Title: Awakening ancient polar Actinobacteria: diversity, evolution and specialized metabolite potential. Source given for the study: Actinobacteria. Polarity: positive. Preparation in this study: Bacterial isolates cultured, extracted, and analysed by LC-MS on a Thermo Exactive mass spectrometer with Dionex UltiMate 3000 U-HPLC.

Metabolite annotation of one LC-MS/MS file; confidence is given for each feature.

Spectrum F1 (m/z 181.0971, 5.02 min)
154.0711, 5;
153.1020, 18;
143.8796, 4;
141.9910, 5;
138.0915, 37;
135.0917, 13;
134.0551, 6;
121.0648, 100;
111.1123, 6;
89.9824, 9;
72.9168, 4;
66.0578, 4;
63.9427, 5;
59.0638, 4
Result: Ion formula C9H13N2O2+; adduct and structure open. (p = 1.00).
Assigned peaks: 121.0648 C8H9O+ loss of CH4N2O; 135.0917 C8H11N2+ loss of CH2O2; 138.0915 C8H12NO+ loss of HNCO; 153.1020 C8H13N2O+ loss of CO

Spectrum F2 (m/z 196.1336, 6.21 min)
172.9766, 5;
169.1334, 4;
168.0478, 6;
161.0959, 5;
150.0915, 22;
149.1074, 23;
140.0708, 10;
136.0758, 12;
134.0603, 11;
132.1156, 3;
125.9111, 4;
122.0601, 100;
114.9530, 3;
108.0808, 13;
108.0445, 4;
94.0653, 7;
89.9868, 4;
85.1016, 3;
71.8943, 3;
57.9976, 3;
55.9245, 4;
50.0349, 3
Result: Ion formula C11H18NO2+; adduct and structure open. (p = 1.00).
Assigned peaks: 94.0653 C6H8N+; 108.0808 C7H10N+ loss of C4H8O2; 122.0601 C7H8NO+ loss of C4H10O; 134.0603 C8H8NO+ loss of C3H10O; 136.0758 C8H10NO+ loss of C3H8O; 140.0708 C7H10NO2+ loss of C4H8; 150.0915 C9H12NO+ loss of C2H6O; 161.0959 C11H13O+ loss of H2O + NH3

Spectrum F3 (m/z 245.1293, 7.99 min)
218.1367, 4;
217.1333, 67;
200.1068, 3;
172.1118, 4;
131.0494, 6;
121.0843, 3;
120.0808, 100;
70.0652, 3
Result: Ion formula C14H17N2O2+; adduct and structure open. Class: Carboxylic acids and derivatives. (p = 1.00).
Assigned peaks: 120.0808 C8H10N+; 131.0494 C9H7O+; 217.1333 C13H17N2O+ loss of CO

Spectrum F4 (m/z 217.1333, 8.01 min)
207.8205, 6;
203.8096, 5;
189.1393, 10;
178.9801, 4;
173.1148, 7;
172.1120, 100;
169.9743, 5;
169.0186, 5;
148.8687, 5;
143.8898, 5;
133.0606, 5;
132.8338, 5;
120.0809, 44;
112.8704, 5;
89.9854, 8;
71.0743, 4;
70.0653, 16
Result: Ion formula C13H17N2O+; adduct and structure open. Possibly formed in the source. (p = 0.98).
Assigned peaks: 70.0653 C4H8N+; 120.0809 C8H10N+ loss of C5H7NO; 172.1120 C12H14N+ loss of CH3NO; 189.1393 C12H17N2+ loss of CO

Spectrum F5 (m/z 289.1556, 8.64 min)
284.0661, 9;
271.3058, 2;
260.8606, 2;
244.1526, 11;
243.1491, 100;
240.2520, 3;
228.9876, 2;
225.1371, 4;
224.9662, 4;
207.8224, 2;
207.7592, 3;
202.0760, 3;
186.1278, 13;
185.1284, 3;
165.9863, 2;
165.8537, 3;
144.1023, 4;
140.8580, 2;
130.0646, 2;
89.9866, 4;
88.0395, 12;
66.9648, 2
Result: C16H21N2O3+; most likely C16H20N2O3 as [M+H]+. No structure assigned. Class: Carboxylic acids and derivatives. (p = 0.90).
Assigned peaks: 88.0395 C3H6NO2+; 186.1278 C13H16N+; 243.1491 C15H19N2O+ loss of CH2O2

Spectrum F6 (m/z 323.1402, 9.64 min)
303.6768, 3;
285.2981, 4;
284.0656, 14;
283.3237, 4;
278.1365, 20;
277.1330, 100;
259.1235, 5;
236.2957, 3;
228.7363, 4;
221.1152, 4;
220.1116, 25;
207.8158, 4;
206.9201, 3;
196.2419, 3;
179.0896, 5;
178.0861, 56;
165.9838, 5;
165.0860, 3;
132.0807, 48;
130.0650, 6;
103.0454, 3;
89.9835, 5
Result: C19H19N2O3+; most likely C19H18N2O3 as [M+H]+. No structure assigned. (p = 0.97).
Assigned peaks: 130.0650 C9H8N+; 132.0807 C9H10N+; 178.0861 C10H12NO2+; 220.1116 C16H14N+; 259.1235 C18H15N2+ loss of CH2O2 + H2O; 277.1330 C18H17N2O+ loss of CH2O2

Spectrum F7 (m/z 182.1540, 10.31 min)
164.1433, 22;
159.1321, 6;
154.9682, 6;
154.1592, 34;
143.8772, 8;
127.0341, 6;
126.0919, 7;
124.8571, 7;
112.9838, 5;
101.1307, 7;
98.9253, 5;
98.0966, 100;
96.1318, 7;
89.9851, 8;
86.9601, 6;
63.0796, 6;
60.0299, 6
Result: Ion formula C11H20NO+; adduct and structure open. Possibly formed in the source. (p = 0.98).
Assigned peaks: 98.0966 C6H12N+ loss of C5H8O; 126.0919 C7H12NO+ loss of C4H8; 154.1592 C10H20N+ loss of CO; 164.1433 C11H18N+ loss of H2O

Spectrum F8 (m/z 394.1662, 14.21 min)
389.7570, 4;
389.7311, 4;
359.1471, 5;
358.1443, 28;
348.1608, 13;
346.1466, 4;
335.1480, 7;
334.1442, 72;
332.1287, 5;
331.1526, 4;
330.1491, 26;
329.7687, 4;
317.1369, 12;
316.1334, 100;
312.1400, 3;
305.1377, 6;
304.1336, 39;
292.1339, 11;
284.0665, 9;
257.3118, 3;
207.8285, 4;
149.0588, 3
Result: C23H24NO5+; most likely C23H23NO5 as [M+H]+. No structure assigned. (p = 0.72).
Assigned peaks: 292.1339 C19H18NO2+; 304.1336 C20H18NO2+ loss of C3H6O3; 316.1334 C21H18NO2+ loss of C2H6O3; 330.1491 C22H20NO2+ loss of CH2O2 + H2O; 332.1287 C21H18NO3+ loss of C2H6O2; 334.1442 C21H20NO3+ loss of C2H4O2; 348.1608 C22H22NO3+ loss of CH2O2; 358.1443 C23H20NO3+ loss of 2 H2O
